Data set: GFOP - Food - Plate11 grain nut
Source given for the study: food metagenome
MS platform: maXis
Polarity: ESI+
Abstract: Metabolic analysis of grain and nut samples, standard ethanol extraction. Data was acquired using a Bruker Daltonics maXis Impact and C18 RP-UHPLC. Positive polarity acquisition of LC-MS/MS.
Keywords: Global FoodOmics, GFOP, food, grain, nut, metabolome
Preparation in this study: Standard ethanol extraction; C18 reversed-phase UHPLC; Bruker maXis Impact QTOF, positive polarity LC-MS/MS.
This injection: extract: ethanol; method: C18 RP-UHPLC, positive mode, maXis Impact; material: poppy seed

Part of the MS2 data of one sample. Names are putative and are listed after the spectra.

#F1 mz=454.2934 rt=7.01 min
tall (above 20% of base peak) | 313.2744 [C19H37O3+] 314.2764
medium (5-20%) | 282.2788 369.1993 184.0752 [C12H10NO+] 351.1814 95.0861 [C7H11+] 337.2008
short (below 5%) | 283.2822 85.1014 151.1126 293.2111 319.1831 155.0076 83.0877 135.1166 335.2085 97.0991 451.2964 370.1987 189.1164 313.2053 338.2072 229.0729 123.1130 452.3043 147.1141 86.0968
#F2 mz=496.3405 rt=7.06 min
tall (above 20% of base peak) | 184.0734 [C5H15NO4P+]
medium (5-20%) | 104.1075 [C5H14NO+] 496.3406 [C24H51NO7P+ (precursor)] 124.9999 [C2H6O4P+] 185.0762 313.2738 [C19H37O3+]
short (below 5%) | 86.0975 [C5H12N+] 478.3304 258.1102 105.1103 479.3332 314.2785 186.0786
#F3 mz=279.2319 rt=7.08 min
tall (above 20% of base peak) | 95.0863 [C7H11+] 81.0711 109.1015 [C8H13+] 67.0563 93.0702 [C7H9+] 107.0868
medium (5-20%) | 121.1022 [C9H13+] 135.1172 [C10H15+] 131.0855 [C10H11+] 79.0556 173.1340 149.1327 [C11H17+] 137.1318 105.0700 [C8H9+] 133.1021 [C10H13+] 123.1165 [C9H15+] 91.0555 145.1027 159.1178 147.1169 [C11H15+] 279.2318 [C18H31O2+ (precursor)] 96.0895 119.0849 [C9H11+] 117.0700 [C9H9+] 149.0966 [C10H13O+] 82.0741
short (below 5%) | 161.1329 [C12H17+] 184.0752
#F4 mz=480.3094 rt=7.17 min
tall (above 20% of base peak) | 339.2896 [C21H39O3+] 340.2953
medium (5-20%) | 313.2759 308.2964 [C20H38NO+] 291.1920 345.2064 279.2339 125.0965 [C8H13O+] 193.1244 477.2774 173.0212 [C3H10O6P+] 97.1014 [C7H13+]
short (below 5%) | 155.0104 [C3H8O5P+] 135.1165 [C10H15+] 107.0854 [C8H11+] 309.2990 95.0858 113.0971 292.2041 137.1336 81.0726 477.3160 109.1038 478.3194 293.2113 189.1124 111.0810 317.2126
#F5 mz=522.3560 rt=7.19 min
tall (above 20% of base peak) | 184.0735 [C5H15NO4P+] 522.3561 [C26H53NO7P+ (precursor)] 104.1076 [C5H14NO+]
medium (5-20%) | 185.0767 125.0001 [C2H6O4P+]
short (below 5%) | 504.3455 [C26H51NO6P+ (loss of H2O)] 339.2901 [C21H39O3+] 86.0976 258.1101 505.3492 105.1105 340.2937
#F6 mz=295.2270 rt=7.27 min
tall (above 20% of base peak) | 151.1119 [C10H15O+] 179.1431 [C12H19O+] 153.1271 [C10H17O+] 93.0707 [C7H9+] 163.1121 [C11H15O+] 109.1019 [C8H13+] 95.0861 [C7H11+] 277.2162 [C18H29O2+ (loss of H2O)] 105.0703 [C8H9+] 119.0858 [C9H11+] 107.0861 [C8H11+]
medium (5-20%) | 161.1330 [C12H17+] 91.0550 [C7H7+] 135.1172 [C10H15+] 81.0712 133.1010 [C10H13+] 79.0553 [C6H7+] 97.0653 [C6H9O+] 147.1172 [C11H15+] 95.0501 [C6H7O+] 83.0499 [C5H7O+] 121.1014 [C9H13+] 99.0807 [C6H11O+] 165.1278 [C11H17O+] 137.0966 [C9H13O+] 152.1148 149.1320 [C11H17+] 109.0662
#F7 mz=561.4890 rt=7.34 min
tall (above 20% of base peak) | 561.4878 [C36H65O4+ (precursor)]
medium (5-20%) | 307.2634 [C20H35O2+] 543.4775 [C36H63O3+ (loss of H2O)] 449.3652 [C28H49O4+] 95.0855 [C7H11+] 433.4016 109.1011 [C8H13+] 293.2454 525.4664 [C36H61O2+ (loss of 2 H2O)] 419.3885 [C28H51O2+] 321.2790 [C21H37O2+] 135.1169 [C10H15+] 435.3458 463.3784 [C29H51O4+ (loss of C7H14)]
short (below 5%) | 544.4870 [C36H64O3+•] 431.3855 431.3569 450.3665 319.2249 559.3231 151.1458 413.3436 137.1321 [C10H17+] 417.3414 279.2303 420.3938 149.1319 [C11H17+] 335.2928
#F8 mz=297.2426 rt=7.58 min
tall (above 20% of base peak) | 147.1167 [C11H15+] 183.1382 [C11H19O2+] 95.0860 [C7H11+] 81.0710 [C6H9+] 107.0860 [C8H11+] 109.1015 [C8H13+] 169.1586 [C11H21O+] 121.1020 [C9H13+] 135.1167 [C10H15+] 169.1225 [C10H17O2+] 99.0807 [C6H11O+] 105.0707 [C8H9+]
medium (5-20%) | 165.1288 [C11H17O+] 119.0855 [C9H11+] 145.1014 [C11H13+] 93.0704 [C7H9+] 163.1115 [C11H15O+] 123.1171 [C9H15+] 131.0850 [C10H11+] 279.2325 [C18H31O2+ (loss of H2O)] 91.0553 [C7H7+] 251.2352 79.0554 [C6H7+] 163.1470 97.1002 181.1585 [C12H21O+] 148.1204 153.1289
#F9 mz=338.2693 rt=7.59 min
tall (above 20% of base peak) | 296.2592 [C18H34NO2+ (loss of C2H2O)] 338.2702 [C20H36NO3+ (precursor)] 278.2472 95.0871 297.2612 81.0714
medium (5-20%) | 279.2333 [C18H31O2+ (loss of C2H5NO)] 154.1241 100.1127 [C6H14N+] 119.0849 [C9H11+] 172.1366 137.1325 [C10H17+] 220.1679 166.1602 [C11H20N+] 135.1165 [C10H15+] 145.0999 107.0868 [C8H11+] 123.1136 147.1183 91.0546 [C7H7+] 177.1281 [C12H17O+] 149.1281 212.1654 [C12H22NO2+] 140.1420 320.2613 261.2220 [C18H29O+ (loss of C2H7NO2)] 109.1019 [C8H13+] 257.1072
#F10 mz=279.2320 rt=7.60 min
tall (above 20% of base peak) | 95.0859 [C7H11+] 81.0711 [C6H9+] 147.1165 [C11H15+] 93.0702 [C7H9+] 107.0850 [C8H11+] 109.1020 [C8H13+] 121.1018 [C9H13+] 183.1390 [C11H19O2+ (loss of C7H12)] 105.0712 79.0554 [C6H7+] 119.0866 [C9H11+] 279.2319 [C18H31O2+ (precursor)] 97.0663 135.1166 [C10H15+]
medium (5-20%) | 67.0574 261.2213 [C18H29O+ (loss of H2O)] 91.0542 [C7H7+] 149.1322 [C11H17+] 83.0869 99.0816 [C6H11O+] 131.0841 165.1273 [C11H17O+] 163.1465 173.1327 153.1277 [C10H17O+] 149.0952 133.1033 123.1168 [C9H15+]
#F11 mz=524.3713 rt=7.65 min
tall (above 20% of base peak) | 184.0733 [C5H15NO4P+] 524.3711 [C26H55NO7P+ (precursor)] 104.1075 [C5H14NO+]
medium (5-20%) | 185.0766 125.0001 [C2H6O4P+]
short (below 5%) | 506.3615 [C26H53NO6P+ (loss of H2O)] 341.3047 86.0972 258.1100 105.1106 507.3642 342.3079
#F12 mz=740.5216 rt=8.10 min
tall (above 20% of base peak) | 306.2789 [C20H36NO+] 307.2822
medium (5-20%) | 337.2740 [C21H37O3+]
short (below 5%) | 603.5338 338.2755 308.2854 599.4996 737.4807
#F13 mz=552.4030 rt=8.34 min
tall (above 20% of base peak) | 184.0732 [C5H15NO4P+] 552.4014 [C28H59NO7P+ (precursor)] 104.1081 [C5H14NO+]
medium (5-20%) | 534.3933 [C28H57NO6P+ (loss of H2O)] 550.3780 369.3342 258.1096 549.3709 185.0769 125.0020
short (below 5%) | 199.0373 186.0797 86.0992 140.0680 535.4052 147.1190 98.9863
#F14 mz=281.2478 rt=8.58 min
tall (above 20% of base peak) | 95.0864 [C7H11+] 133.1020 [C10H13+] 81.0706 [C6H9+] 109.1017 [C8H13+] 147.1167 [C11H15+] 83.0868 97.1017 [C7H13+] 119.0860 [C9H11+] 121.1015 [C9H13+] 161.1331 149.1331 [C11H17+] 105.0703 [C8H9+] 107.0862 [C8H11+] 91.0546 [C7H7+] 93.0705 [C7H9+] 135.1178 [C10H15+] 123.1161 175.1500 245.2281 137.0967 [C9H13O+] 69.0712
medium (5-20%) | 263.2362 151.1137 163.1465 79.0558 123.0811 [C8H11O+] 111.0804 [C7H11O+] 219.2117 [C16H27+ (loss of C2H6O2)]
#F15 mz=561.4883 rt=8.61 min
tall (above 20% of base peak) | 263.2370 [C18H31O+] 245.2263 [C18H29+] 561.4875 [C36H65O4+ (precursor)] 147.1166 [C11H15+] 97.1019 [C7H13+] 109.1015 [C8H13+] 161.1326 [C12H17+] 133.1008 [C10H13+] 111.1170 [C8H15+] 175.1490 [C13H19+] 123.1171 [C9H15+] 95.0863 [C7H11+] 149.1326 [C11H17+] 179.1429 [C12H19O+] 151.1125 [C10H15O+] 135.1170 [C10H15+] 83.0861 [C6H11+] 163.1485 [C12H19+] 543.4780 [C36H63O3+ (loss of H2O)] 189.1638 [C14H21+] 165.1268 121.1018 [C9H13+] 264.2417 193.1598 [C13H21O+]
medium (5-20%) | 151.1486 [C11H19+] 137.1320 [C10H17+] 246.2302 137.0965 [C9H13O+]
#F16 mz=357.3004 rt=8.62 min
tall (above 20% of base peak) | 135.1169 [C10H15+] 121.1011 [C9H13+] 265.2520 247.2418 [C18H31+] 95.0862 [C7H11+] 149.1327 [C11H17+] 109.1011 [C8H13+] 339.2898 [C21H39O3+ (loss of H2O)] 97.1017 [C7H13+] 107.0859 [C8H11+] 81.0711 [C6H9+] 83.0869 93.0710 [C7H9+] 123.1168 [C9H15+]
medium (5-20%) | 163.1476 [C12H19+] 111.0814 [C7H11O+] 266.2579 177.1650 [C13H21+] 111.1171 [C8H15+] 151.1485 [C11H19+] 97.0656 [C6H9O+] 79.0555 139.1117 [C9H15O+] 248.2459 137.1318 165.1627 191.1786 136.1200
#F17 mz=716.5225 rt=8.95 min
tall (above 20% of base peak) | 575.5028 576.5072
medium (5-20%) | 577.5125 239.2366 [C16H31O+] 306.2794 [C20H36NO+]
short (below 5%) | 263.2366 337.2743 313.2735 282.2788 304.2639 95.0865 123.1173 109.1020 578.5159 81.0713 137.1308 338.2792 384.2267 83.0867 264.2414 319.2642 713.4641
#F18 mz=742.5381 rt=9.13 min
tall (above 20% of base peak) | 601.5195 [C39H69O4+] 306.2795 [C20H36NO+] 602.5234
medium (5-20%) | 603.5302 307.2830 381.2980 265.2531 [C18H33O+] 337.2741 [C21H37O3+]
short (below 5%) | 308.2949 [C20H38NO+] 263.2377 [C18H31O+] 339.2896 [C21H39O3+] 604.5355 135.1172 123.1176 382.3029 599.5022 739.5161 121.1028 247.2410 109.1009 153.1272 338.2762 95.0862 245.2286 340.2940 600.5009 266.2577 264.2393
#F19 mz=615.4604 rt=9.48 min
tall (above 20% of base peak) | 615.4592 [C36H64NaO6+ (precursor)] 335.2198 [C18H32NaO4+]
medium (5-20%) | 613.4437 319.2250 [C18H32NaO3+] 317.2089 [C18H30NaO3+] 337.2350 [C18H34NaO4+]
short (below 5%) | 336.2241 397.3827 595.4354 320.2249 318.2155 338.2403 147.1196 333.2003 599.4586 597.4485 [C36H62NaO5+ (loss of H2O)] 596.4422 600.4731 612.3958 175.1511 138.0542 301.2196 121.0994 215.1802 139.1127 321.2419 186.0734 398.3864
#F20 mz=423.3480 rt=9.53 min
tall (above 20% of base peak) | 263.2368 [C18H31O+] 109.1020 [C8H13+] 95.0862 [C7H11+] 125.0957 245.2248 81.0713 97.1020 [C7H13+] 107.0862 [C8H11+] 133.1006 [C10H13+] 405.3375 [C26H45O3+ (loss of H2O)] 135.1169 [C10H15+] 123.1169 [C9H15+] 121.1012 [C9H13+] 147.1182 [C11H15+] 387.3262 175.1485 [C13H19+] 137.1324 [C10H17+] 163.1488 [C12H19+] 161.1327 [C12H17+] 261.2230 93.0706 [C7H9+] 149.1326 [C11H17+] 83.0864 [C6H11+] 119.0842 189.1639 [C14H21+] 143.1053 264.2428 151.1487 [C11H19+]
#F21 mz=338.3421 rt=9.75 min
tall (above 20% of base peak) | 338.3418 [C22H44NO+ (precursor)] 97.1019 [C7H13+] 135.1169 [C10H15+] 149.1324 [C11H17+] 121.1015 [C9H13+] 83.0860 [C6H11+] 114.0915 [C6H12NO+] 100.0771 111.0808 [C7H11O+] 125.0959 [C8H13O+] 95.0857 [C7H11+] 93.0703 [C7H9+] 97.0654 [C6H9O+] 111.1176 [C8H15+] 303.3052 [C22H39+ (loss of H2O + NH3)] 107.0857 [C8H11+] 142.1229 [C8H16NO+] 128.1075 [C7H14NO+] 321.3143 109.1013 [C8H13+] 139.1108 163.1470 296.3324 81.0708 [C6H9+] 123.1172 [C9H15+] 156.1390 [C9H18NO+] 177.1641 [C13H21+]
medium (5-20%) | 153.1271 [C10H17O+]
#F22 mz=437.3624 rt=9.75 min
tall (above 20% of base peak) | 95.0855 [C7H11+] 419.3550 139.1119 [C9H15O+] 109.1024 [C8H13+] 123.1196 156.1369 81.0695 [C6H9+] 121.0996 263.2381 [C18H31O+] 401.3418 [C27H45O2+ (loss of 2 H2O)] 97.0663 159.1195 133.1011 [C10H13+] 149.1326 [C11H17+] 245.2261 [C18H29+]

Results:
F1 (454.2934): Composition C21H45NO7P+; not identified further. Class: Glycerophospholipids.
F2 (496.3405): lysophosphatidylcholine; LPC 16:0; C24H50NO7P; [M+H]+.
F3 (279.2319): Composition C18H31O2+; not identified further. Class: Fatty Acyls.
F4 (480.3094): lysophosphatidylethanolamine; LPE 18:1; C23H46NO7P; [M+H]+.
F5 (522.3560): Lipid: LPC 18:1 (C26H52NO7P, [M+H]+).
F6 (295.2270): Composition C18H31O3+; not identified further. Confidence 1.00.
F7 (561.4890): Composition C36H65O4+; not identified further. Class: Fatty Acyls. Confidence 0.93.
F8 (297.2426): Composition C18H33O3+; not identified further.
F9 (338.2693): Composition C20H36NO3+; not identified further. Another ion of the same compound would help confirm this. Confidence 0.94.
F10 (279.2320): Composition C18H31O2+; not identified further. Class: Fatty Acyls. Confidence 1.00.
F11 (524.3713): Level 3: LPC 18:0 | C26H54NO7P | [M+H]+.
F12 (740.5216): [M+H]+ of C41H74NO8P: LNAPE 18:2/N-18:2, CCCCCC=CCC=CCCCCCCCC(=O)NCCOP(=O)(O)OCC(O)COC(=O)CCCCCCCC=CCC=CCCCCC, or an isomer much like it. Class: Glycerophospholipids. Confidence 0.98.
Structure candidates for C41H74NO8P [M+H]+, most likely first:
LNAPE 18:2/N-18:2, CCCCCC=CCC=CCCCCCCCC(=O)NCCOP(=O)(O)OCC(O)COC(=O)CCCCCCCC=CCC=CCCCCC, p=0.49
none of these, p=0.51
F13 (552.4030): lysophosphatidylcholine; LPC 20:0; C28H58NO7P; [M+H]+.
F14 (281.2478): Composition C18H33O2+; not identified further. Class: Fatty Acyls.
F15 (561.4883): Composition C36H65O4+; not identified further. Class: Fatty Acyls.
F16 (357.3004): [M+H]+ of MG 18:1, C21H40O4; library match, given at the level the spectrum supports. Compound class: monoacylglycerol.
F17 (716.5225): Fragments are those of a phosphatidylethanolamine. Mass fits PE 34:2, C39H74NO8P, as [M+H]+.
F18 (742.5381): Lipid: PE 36:3 (C41H76NO8P, [M+H]+).
F19 (615.4604): Composition C36H64NaO6+; not identified further. Confidence 0.90.
F20 (423.3480): Level 3: related to MG 18:2, with +C5H8 (+68.0626 Da). Ion C26H47O4+, neutral C26H46O4. The formula is firmer than the structure.
F21 (338.3421): C22H43NO, seen as [M+H]+: FA 22:1 amide. Belongs to fatty acid amide.
F22 (437.3624): Composition C27H49O4+; not identified further.
